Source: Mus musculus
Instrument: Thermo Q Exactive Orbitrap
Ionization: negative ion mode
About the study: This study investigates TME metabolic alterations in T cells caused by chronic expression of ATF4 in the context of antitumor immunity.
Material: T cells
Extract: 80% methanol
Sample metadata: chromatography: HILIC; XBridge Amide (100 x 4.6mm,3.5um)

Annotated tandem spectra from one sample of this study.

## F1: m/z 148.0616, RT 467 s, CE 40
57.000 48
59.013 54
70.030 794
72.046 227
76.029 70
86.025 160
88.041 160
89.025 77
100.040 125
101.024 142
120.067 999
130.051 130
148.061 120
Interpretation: Ion formula C5H10NO4-; adduct and structure open.
Peak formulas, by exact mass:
  59.013: C2H3O2- (loss of C3H7NO2)
  70.030: C3H4NO- (loss of C2H6O3)
  72.046: C3H6NO- (loss of C2H4O3)
  86.025: C3H4NO2- (loss of C2H6O2)
  88.041: C3H6NO2- (loss of C2H4O2)
  89.025: C3H5O3- (loss of C2H5NO)
  100.040: C4H6NO2- (loss of CH4O2)
  101.024: C4H5O3- (loss of CH5NO)
  120.067: C4H10NO3- (loss of CO)
  130.051: C5H8NO3- (loss of H2O)
  148.061: C5H10NO4- precursor

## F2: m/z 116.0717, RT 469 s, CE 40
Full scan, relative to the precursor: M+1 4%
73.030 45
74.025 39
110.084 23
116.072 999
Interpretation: Ion formula C5H10NO2-; adduct and structure open.
Peak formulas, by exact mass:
  73.030: C3H5O2- (loss of C2H5N)
  74.025: C2H4NO2- (loss of C3H6)
  116.072: C5H10NO2- precursor

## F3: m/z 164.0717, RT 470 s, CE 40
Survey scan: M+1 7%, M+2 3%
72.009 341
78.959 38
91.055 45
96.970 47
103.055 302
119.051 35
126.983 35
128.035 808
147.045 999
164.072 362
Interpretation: C9H11NO2, seen as [M-H]-; assigned to Phenylalanine, NC(Cc1ccccc1)C(=O)O.
Ranked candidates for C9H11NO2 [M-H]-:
  Phenylalanine, NC(Cc1ccccc1)C(=O)O: 0.95
  something else: 0.05
Peak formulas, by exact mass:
  72.009: C2H2NO2- (loss of C7H8)
  91.055: C7H7- (*Cc1ccccc1)
  103.055: C8H7- (loss of CH3NO2)
  147.045: C9H7O2- (loss of NH3)
  164.072: C9H10NO2- precursor

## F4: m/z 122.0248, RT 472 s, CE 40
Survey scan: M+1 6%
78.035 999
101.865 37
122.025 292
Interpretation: C6H4NO2-; most likely C6H5NO2 as [M-H]-. No structure assigned.
Ranked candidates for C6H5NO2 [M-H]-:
  nicotinic acid, O=C(O)c1cccnc1: 0.41
  Isonicotinic acid, O=C(O)c1ccncc1: 0.07
  something else: 0.52
Peak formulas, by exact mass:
  78.035: C5H4N- (loss of CO2)
  122.025: C6H4NO2- precursor

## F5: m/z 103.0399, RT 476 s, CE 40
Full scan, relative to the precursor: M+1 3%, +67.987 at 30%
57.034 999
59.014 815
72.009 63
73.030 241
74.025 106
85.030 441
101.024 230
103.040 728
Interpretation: Ion formula C4H7O3-; adduct and structure open.
Peak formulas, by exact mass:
  57.034: C3H5O- (loss of CH2O2)
  59.014: C2H3O2- (loss of C2H4O)
  73.030: C3H5O2- (loss of CH2O)
  85.030: C4H5O2- (loss of H2O)
  103.040: C4H7O3- precursor

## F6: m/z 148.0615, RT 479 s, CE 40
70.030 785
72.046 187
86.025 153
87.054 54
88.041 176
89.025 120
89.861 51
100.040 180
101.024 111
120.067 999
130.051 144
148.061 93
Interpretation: Ion formula C5H10NO4-; adduct and structure open.
Peak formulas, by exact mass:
  70.030: C3H4NO- (loss of C2H6O3)
  72.046: C3H6NO- (loss of C2H4O3)
  86.025: C3H4NO2- (loss of C2H6O2)
  88.041: C3H6NO2- (loss of C2H4O2)
  89.025: C3H5O3- (loss of C2H5NO)
  100.040: C4H6NO2- (loss of CH4O2)
  101.024: C4H5O3- (loss of CH5NO)
  120.067: C4H10NO3- (loss of CO)
  130.051: C5H8NO3- (loss of H2O)
  148.061: C5H10NO4- precursor

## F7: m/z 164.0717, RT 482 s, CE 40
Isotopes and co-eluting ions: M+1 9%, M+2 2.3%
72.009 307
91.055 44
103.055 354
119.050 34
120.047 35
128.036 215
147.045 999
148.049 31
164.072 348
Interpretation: C9H11NO2, seen as [M-H]-; assigned to Phenylalanine, NC(Cc1ccccc1)C(=O)O. Likely class: Carboxylic acids and derivatives.
Ranked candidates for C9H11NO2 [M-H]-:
  Phenylalanine, NC(Cc1ccccc1)C(=O)O: 0.95
  something else: 0.05
Peak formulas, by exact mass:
  72.009: C2H2NO2- (loss of C7H8)
  91.055: C7H7- (*Cc1ccccc1)
  103.055: C8H7- (loss of CH3NO2)
  147.045: C9H7O2- (loss of NH3)
  164.072: C9H10NO2- precursor

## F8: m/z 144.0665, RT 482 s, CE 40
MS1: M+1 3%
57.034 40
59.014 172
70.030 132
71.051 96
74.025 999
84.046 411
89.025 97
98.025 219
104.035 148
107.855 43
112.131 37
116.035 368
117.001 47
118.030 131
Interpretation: Ion formula C6H10NO3-; adduct and structure open. Likely class: Carboxylic acids and derivatives.
Peak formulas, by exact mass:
  57.034: C3H5O- (loss of C3H5NO2)
  59.014: C2H3O2- (loss of C4H7NO)
  70.030: C3H4NO- (loss of C3H6O2)
  71.051: C4H7O- (loss of C2H3NO2)
  74.025: C2H4NO2- (loss of C4H6O)
  84.046: C4H6NO- (loss of C2H4O2)
  89.025: C3H5O3- (loss of C3H5N)
  98.025: C4H4NO2- (loss of C2H6O)
  104.035: C3H6NO3- (loss of C3H4)
  116.035: C4H6NO3- (loss of C2H4)

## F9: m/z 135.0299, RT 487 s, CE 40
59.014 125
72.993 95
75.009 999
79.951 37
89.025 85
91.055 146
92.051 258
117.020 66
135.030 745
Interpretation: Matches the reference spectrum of Threonic acid. Formula C4H8O5, ion [M-H]-, structure O=C(O)C(O)C(O)CO. (Organic oxygen compounds / Organooxygen compounds).
Peak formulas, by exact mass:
  59.014: C2H3O2- acetate or sugar cross-ring ion
  72.993: C2HO3- (loss of C2H6O2)
  75.009: C2H3O3- (loss of C2H4O2)
  89.025: C3H5O3- (loss of CH2O2)
  117.020: C4H5O4- (loss of H2O)
  135.030: C4H7O5- precursor

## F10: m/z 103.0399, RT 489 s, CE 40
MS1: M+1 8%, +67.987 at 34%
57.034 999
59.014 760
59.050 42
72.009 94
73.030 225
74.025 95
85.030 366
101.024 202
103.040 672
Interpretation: Ion formula C4H7O3-; adduct and structure open.
Peak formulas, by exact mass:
  57.034: C3H5O- (loss of CH2O2)
  59.014: C2H3O2- (loss of C2H4O)
  59.050: C3H7O- (loss of CO2)
  73.030: C3H5O2- (loss of CH2O)
  85.030: C4H5O2- (loss of H2O)
  103.040: C4H7O3- precursor

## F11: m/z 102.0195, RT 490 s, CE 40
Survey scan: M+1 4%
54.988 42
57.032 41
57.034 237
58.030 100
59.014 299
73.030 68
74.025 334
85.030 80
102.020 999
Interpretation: C3H4NO3-; most likely C3H5NO3 as [M-H]-. No structure assigned. Likely class: Carboxylic acids and derivatives.
Ranked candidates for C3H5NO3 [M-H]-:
  N-formylglycine, O=CNCC(=O)O: 0.11
  something else: 0.89
Peak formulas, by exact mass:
  58.030: C2H4NO- (loss of CO2)
  59.014: C2H3O2- (loss of HNCO)
  74.025: C2H4NO2- (loss of CO)
  102.020: C3H4NO3- precursor

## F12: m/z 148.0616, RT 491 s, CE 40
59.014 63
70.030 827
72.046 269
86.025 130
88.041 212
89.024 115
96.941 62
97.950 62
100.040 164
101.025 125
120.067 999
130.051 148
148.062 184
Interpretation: Ion formula C5H10NO4-; adduct and structure open.
Peak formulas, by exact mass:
  59.014: C2H3O2- (loss of C3H7NO2)
  70.030: C3H4NO- (loss of C2H6O3)
  72.046: C3H6NO- (loss of C2H4O3)
  86.025: C3H4NO2- (loss of C2H6O2)
  88.041: C3H6NO2- (loss of C2H4O2)
  89.024: C3H5O3- (loss of C2H5NO)
  100.040: C4H6NO2- (loss of CH4O2)
  101.025: C4H5O3- (loss of CH5NO)
  120.067: C4H10NO3- (loss of CO)
  130.051: C5H8NO3- (loss of H2O)
  148.062: C5H10NO4- precursor

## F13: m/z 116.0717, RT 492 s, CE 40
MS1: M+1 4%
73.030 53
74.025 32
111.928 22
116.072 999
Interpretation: Ion formula C5H10NO2-; adduct and structure open.
Peak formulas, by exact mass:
  73.030: C3H5O2- (loss of C2H5N)
  74.025: C2H4NO2- (loss of C3H6)
  116.072: C5H10NO2- precursor

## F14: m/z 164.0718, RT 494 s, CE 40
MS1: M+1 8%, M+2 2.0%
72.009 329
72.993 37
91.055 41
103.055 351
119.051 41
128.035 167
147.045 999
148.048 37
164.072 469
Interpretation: C9H11NO2, seen as [M-H]-; assigned to Phenylalanine, NC(Cc1ccccc1)C(=O)O. Likely class: Carboxylic acids and derivatives.
Ranked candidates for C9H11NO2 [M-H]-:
  Phenylalanine, NC(Cc1ccccc1)C(=O)O: 0.95
  something else: 0.05
Peak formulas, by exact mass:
  72.009: C2H2NO2- (loss of C7H8)
  91.055: C7H7- (*Cc1ccccc1)
  103.055: C8H7- (loss of CH3NO2)
  119.051: C8H7O- (loss of CH3NO)
  147.045: C9H7O2- (loss of NH3)
  164.072: C9H10NO2- precursor

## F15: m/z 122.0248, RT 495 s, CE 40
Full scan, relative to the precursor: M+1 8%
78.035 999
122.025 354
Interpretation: C6H4NO2-; most likely C6H5NO2 as [M-H]-. No structure assigned.
Ranked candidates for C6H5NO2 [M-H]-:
  nicotinic acid, O=C(O)c1cccnc1: 0.41
  Isonicotinic acid, O=C(O)c1ccncc1: 0.08
  something else: 0.51
Peak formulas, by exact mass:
  78.035: C5H4N- (loss of CO2)
  122.025: C6H4NO2- precursor

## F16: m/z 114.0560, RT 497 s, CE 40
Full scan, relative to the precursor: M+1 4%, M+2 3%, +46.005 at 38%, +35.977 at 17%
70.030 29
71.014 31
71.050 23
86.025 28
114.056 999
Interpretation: C5H8NO2-; most likely C5H9NO2 as [M-H]-. No structure assigned.
Peak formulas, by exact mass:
  70.030: C3H4NO- (loss of C2H4O)
  71.014: C3H3O2- (loss of C2H5N)
  71.050: C4H7O- (loss of HNCO)
  86.025: C3H4NO2- (loss of C2H4)
  114.056: C5H8NO2- precursor

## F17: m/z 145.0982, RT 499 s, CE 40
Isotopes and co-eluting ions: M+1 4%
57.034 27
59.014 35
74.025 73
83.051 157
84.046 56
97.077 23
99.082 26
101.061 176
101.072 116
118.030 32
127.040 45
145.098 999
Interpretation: C6H13N2O2-; most likely C6H14N2O2 as [M-H]-. No structure assigned.
Peak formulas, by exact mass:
  57.034: C3H5O- (loss of C3H8N2O)
  59.014: C2H3O2- (loss of C4H10N2)
  74.025: C2H4NO2- (loss of C4H9N)
  83.051: C5H7O- (loss of CH6N2O)
  84.046: C4H6NO- (loss of C2H7NO)
  97.077: C5H9N2- (loss of CH4O2)
  101.061: C5H9O2- (loss of CH4N2)
  101.072: C4H9N2O- (loss of C2H4O)
  145.098: C6H13N2O2- precursor

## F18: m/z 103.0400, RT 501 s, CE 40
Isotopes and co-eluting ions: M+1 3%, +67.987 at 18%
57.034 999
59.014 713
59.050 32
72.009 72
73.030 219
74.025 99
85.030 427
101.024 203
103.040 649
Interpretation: Ion formula C4H7O3-; adduct and structure open.
Peak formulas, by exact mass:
  57.034: C3H5O- (loss of CH2O2)
  59.014: C2H3O2- (loss of C2H4O)
  73.030: C3H5O2- (loss of CH2O)
  85.030: C4H5O2- (loss of H2O)
  103.040: C4H7O3- precursor

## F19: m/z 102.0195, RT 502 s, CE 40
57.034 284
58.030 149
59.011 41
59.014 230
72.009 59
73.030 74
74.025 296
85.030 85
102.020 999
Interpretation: C3H4NO3-; most likely C3H5NO3 as [M-H]-. No structure assigned. Likely class: Carboxylic acids and derivatives.
Ranked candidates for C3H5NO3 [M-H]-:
  N-formylglycine, O=CNCC(=O)O: 0.17
  N-formyl-N-hydroxyacetamide, CC(=O)N(O)C=O: 0.04
  something else: 0.79
Peak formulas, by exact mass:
  58.030: C2H4NO- (loss of CO2)
  59.014: C2H3O2- (loss of HNCO)
  72.009: C2H2NO2- (loss of CH2O)
  74.025: C2H4NO2- (loss of CO)
  102.020: C3H4NO3- precursor

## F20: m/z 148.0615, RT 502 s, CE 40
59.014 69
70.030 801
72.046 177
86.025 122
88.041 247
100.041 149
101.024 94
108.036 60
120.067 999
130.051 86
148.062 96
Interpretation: Ion formula C5H10NO4-; adduct and structure open.
Peak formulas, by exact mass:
  59.014: C2H3O2- (loss of C3H7NO2)
  70.030: C3H4NO- (loss of C2H6O3)
  72.046: C3H6NO- (loss of C2H4O3)
  86.025: C3H4NO2- (loss of C2H6O2)
  88.041: C3H6NO2- (loss of C2H4O2)
  100.041: C4H6NO2- (loss of CH4O2)
  101.024: C4H5O3- (loss of CH5NO)
  120.067: C4H10NO3- (loss of CO)
  130.051: C5H8NO3- (loss of H2O)
  148.062: C5H10NO4- precursor
